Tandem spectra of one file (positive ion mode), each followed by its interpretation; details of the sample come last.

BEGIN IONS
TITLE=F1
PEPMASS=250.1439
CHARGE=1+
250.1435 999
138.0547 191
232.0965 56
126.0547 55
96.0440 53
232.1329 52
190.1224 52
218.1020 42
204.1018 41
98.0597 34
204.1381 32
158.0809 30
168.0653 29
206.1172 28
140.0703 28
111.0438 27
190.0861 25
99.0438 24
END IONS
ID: Main product ions: 232.1329 C14H18NO2+, 138.0547 C7H8NO2+, 126.0547 C6H8NO2+, 96.0440 C5H6NO+. Composition C14H20NO3+; not identified further. Confidence 0.99. RT 95 s.

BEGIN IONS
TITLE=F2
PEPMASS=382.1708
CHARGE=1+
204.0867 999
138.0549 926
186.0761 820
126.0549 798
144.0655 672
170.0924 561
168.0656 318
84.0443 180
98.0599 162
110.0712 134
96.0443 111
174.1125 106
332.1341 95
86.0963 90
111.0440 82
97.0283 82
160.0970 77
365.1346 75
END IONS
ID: Assigned ions: 204.0867 C8H14NO5+, 186.0761 C8H12NO4+, 138.0549 C7H8NO2+. C15H28NO10+; most likely C15H27NO10 as [M+H]+. No structure assigned. Confidence 0.96. RT 97 s.

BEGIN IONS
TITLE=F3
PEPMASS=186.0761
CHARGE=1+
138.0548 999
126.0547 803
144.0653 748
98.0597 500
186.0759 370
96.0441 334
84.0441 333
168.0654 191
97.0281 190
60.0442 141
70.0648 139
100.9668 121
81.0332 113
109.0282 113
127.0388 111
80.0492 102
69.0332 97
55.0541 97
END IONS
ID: Fragments: 144.0653 C6H10NO3+, 138.0548 C7H8NO2+, 126.0547 C6H8NO2+. Composition C8H12NO4+; not identified further. Confidence 1.00. RT 98 s.

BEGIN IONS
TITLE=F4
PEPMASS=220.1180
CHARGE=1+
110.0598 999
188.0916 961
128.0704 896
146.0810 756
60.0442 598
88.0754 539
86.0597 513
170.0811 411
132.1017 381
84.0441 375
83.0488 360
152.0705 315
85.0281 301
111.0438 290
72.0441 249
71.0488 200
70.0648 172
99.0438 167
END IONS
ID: Main product ions: 188.0916 C8H14NO4+, 110.0598 C6H8NO+. Composition C9H18NO5+; not identified further. Confidence 1.00. RT 90 s.

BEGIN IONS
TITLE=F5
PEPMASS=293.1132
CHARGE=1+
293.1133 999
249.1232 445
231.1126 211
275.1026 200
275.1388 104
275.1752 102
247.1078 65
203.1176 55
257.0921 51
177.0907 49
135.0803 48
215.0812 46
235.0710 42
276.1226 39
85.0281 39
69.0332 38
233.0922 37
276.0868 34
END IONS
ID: Fragment formulas: 275.1026 C14H15N2O4+, 257.0921 C14H13N2O3+, 249.1232 C13H17N2O3+, 247.1078 C13H15N2O3+, 231.1126 C13H15N2O2+, 203.1176 C12H15N2O+. Composition C14H17N2O5+; not identified further. Confidence 1.00. RT 97 s.

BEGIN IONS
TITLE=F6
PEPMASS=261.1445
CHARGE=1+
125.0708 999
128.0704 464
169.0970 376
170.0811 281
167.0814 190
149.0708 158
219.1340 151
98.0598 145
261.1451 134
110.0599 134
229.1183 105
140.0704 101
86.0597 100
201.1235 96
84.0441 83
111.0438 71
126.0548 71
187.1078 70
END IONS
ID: Assigned ions: 170.0811 C8H12NO3+, 169.0970 C8H13N2O2+, 128.0704 C6H10NO2+, 125.0708 C6H9N2O+. C11H21N2O5+; most likely C11H20N2O5 as [M+H]+. No structure assigned. Confidence 0.95. RT 93 s.

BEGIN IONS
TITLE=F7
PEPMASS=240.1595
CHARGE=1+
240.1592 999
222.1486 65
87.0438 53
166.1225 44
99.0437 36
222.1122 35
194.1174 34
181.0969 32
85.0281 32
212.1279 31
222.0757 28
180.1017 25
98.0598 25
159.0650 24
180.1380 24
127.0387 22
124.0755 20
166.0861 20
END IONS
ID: Peaks explained: 222.1486 C13H20NO2+, 166.1225 C10H16NO+, 99.0437 C5H7O2+, 87.0438 C4H7O2+. Composition C13H22NO3+; not identified further. Confidence 0.98. RT 98 s.

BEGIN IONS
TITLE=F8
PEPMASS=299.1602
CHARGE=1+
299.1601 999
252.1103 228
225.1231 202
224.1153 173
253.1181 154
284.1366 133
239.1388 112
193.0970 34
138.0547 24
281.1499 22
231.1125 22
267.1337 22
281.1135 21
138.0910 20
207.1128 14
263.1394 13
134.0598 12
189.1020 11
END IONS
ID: C14H23N2O5+; most likely C14H22N2O5 as [M+H]+. No structure assigned. Confidence 0.96. RT 90 s.

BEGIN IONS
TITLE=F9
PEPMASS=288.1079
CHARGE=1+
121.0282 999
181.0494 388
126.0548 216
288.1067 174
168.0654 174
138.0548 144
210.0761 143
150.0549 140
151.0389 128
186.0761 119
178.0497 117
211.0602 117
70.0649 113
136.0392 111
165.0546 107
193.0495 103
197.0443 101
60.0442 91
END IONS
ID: Fragments: 181.0494 C9H9O4+, 168.0654 C8H10NO3+, 126.0548 C6H8NO2+, 121.0282 C7H5O2+. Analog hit: N-acetylneuraminate | CC(=O)NC1C(O)CC(O)(C(=O)O)OC1C(O)C(O)CO | [M+H-2H2O]+ | delta +14.0157 | +CH2. Ion formula C12H18NO7+. Probably one more CH2 (methylated form or homolog); the site is not known. The scaffold is a hypothesis. RT 77 s.

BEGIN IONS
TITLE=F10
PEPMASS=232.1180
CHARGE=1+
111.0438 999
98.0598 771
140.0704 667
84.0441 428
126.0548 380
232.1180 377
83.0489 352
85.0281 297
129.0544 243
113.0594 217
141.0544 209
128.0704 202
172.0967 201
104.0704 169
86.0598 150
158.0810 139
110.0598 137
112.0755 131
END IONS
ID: Main product ions: 111.0438 C6H7O2+, 98.0598 C5H8NO+. Composition C10H18NO5+; not identified further. Confidence 1.00. RT 76 s.

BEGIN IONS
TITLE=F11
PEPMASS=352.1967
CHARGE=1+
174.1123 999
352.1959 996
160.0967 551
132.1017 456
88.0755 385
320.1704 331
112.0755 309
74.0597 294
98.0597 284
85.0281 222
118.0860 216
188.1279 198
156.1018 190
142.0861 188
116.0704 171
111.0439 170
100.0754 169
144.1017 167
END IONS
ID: Fragments: 174.1123 C8H16NO3+, 160.0967 C7H14NO3+. Composition C15H30NO8+; not identified further. Confidence 0.99. RT 78 s.

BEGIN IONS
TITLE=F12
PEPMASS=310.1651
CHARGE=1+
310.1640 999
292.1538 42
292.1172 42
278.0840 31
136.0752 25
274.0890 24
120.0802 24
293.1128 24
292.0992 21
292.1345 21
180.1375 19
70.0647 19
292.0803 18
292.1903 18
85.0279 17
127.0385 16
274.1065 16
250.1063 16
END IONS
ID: Composition C16H24NO5+; not identified further. Another ion of the same compound would help confirm this. Confidence 0.96. RT 98 s.

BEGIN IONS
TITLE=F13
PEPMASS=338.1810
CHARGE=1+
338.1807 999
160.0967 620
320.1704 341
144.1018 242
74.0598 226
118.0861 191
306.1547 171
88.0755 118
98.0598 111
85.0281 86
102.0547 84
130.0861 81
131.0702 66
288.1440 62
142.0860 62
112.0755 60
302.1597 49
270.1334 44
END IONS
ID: Main product ions: 320.1704 C14H26NO7+, 306.1547 C13H24NO7+, 160.0967 C7H14NO3+, 144.1018 C7H14NO2+, 118.0861 C5H12NO2+, 74.0598 C3H8NO+. C14H28NO8+; most likely C14H27NO8 as [M+H]+. No structure assigned. Confidence 0.95. RT 77 s.

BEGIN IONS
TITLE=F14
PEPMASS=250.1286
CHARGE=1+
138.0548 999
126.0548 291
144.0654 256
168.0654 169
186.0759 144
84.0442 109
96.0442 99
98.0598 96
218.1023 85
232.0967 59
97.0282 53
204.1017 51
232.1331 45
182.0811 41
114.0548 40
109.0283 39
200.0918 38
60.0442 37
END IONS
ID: Assigned ions: 144.0654 C6H10NO3+, 138.0548 C7H8NO2+, 126.0548 C6H8NO2+. C10H20NO6+; most likely C10H19NO6 as [M+H]+. No structure assigned. Confidence 0.96. RT 77 s.

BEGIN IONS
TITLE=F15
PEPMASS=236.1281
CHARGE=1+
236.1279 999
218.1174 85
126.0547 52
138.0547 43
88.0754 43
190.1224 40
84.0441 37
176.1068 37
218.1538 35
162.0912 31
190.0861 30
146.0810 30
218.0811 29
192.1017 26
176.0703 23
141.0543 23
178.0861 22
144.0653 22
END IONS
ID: Fragments: 218.1174 C13H16NO2+, 190.1224 C12H16NO+, 138.0547 C7H8NO2+, 126.0547 C6H8NO2+, 88.0754 C4H10NO+, 84.0441 C4H6NO+. Composition C13H18NO3+; not identified further. Confidence 0.99. RT 96 s.

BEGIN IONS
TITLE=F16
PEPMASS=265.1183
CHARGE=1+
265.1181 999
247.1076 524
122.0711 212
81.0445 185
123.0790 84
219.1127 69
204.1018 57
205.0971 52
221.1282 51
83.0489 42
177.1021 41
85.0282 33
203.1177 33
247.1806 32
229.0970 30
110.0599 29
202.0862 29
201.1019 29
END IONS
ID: Peaks explained: 247.1076 C13H15N2O3+, 81.0445 C4H5N2+. Composition C13H17N2O4+; not identified further. Confidence 1.00. RT 93 s.

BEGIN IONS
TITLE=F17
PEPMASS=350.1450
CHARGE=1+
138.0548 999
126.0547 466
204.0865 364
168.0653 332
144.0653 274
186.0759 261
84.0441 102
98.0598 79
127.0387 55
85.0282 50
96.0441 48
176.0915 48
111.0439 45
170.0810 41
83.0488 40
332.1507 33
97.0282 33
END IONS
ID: Peaks explained: 204.0865 C8H14NO5+, 168.0653 C8H10NO3+, 138.0548 C7H8NO2+, 126.0547 C6H8NO2+. Composition C14H24NO9+; not identified further. Confidence 1.00. RT 84 s.

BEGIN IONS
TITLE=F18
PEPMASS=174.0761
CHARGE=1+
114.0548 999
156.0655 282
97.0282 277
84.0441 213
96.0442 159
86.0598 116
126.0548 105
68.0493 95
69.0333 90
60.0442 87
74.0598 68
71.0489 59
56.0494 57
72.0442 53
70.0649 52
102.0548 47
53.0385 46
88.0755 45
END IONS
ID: Composition C7H12NO4+; not identified further. Confidence 1.00. RT 79 s.

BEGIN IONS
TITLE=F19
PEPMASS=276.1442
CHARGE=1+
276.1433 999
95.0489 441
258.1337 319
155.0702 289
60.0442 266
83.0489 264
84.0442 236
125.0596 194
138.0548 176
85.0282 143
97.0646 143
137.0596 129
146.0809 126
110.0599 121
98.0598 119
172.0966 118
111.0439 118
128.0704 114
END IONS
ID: Fragment formulas: 258.1337 C12H20NO5+, 155.0702 C8H11O3+, 95.0489 C6H7O+, 84.0442 C4H6NO+, 83.0489 C5H7O+, 60.0442 C2H6NO+. Composition C12H22NO6+; not identified further. Confidence 0.98. RT 78 s.

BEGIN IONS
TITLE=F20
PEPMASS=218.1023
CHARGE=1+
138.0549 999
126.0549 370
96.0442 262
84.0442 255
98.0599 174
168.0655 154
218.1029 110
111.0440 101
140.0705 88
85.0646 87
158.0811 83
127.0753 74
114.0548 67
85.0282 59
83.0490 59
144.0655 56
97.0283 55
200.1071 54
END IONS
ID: Fragment formulas: 138.0549 C7H8NO2+, 126.0549 C6H8NO2+, 96.0442 C5H6NO+. Composition C9H16NO5+; not identified further. Confidence 1.00. RT 96 s.

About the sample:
Instrument: Orbitrap Fusion Lumos
Method: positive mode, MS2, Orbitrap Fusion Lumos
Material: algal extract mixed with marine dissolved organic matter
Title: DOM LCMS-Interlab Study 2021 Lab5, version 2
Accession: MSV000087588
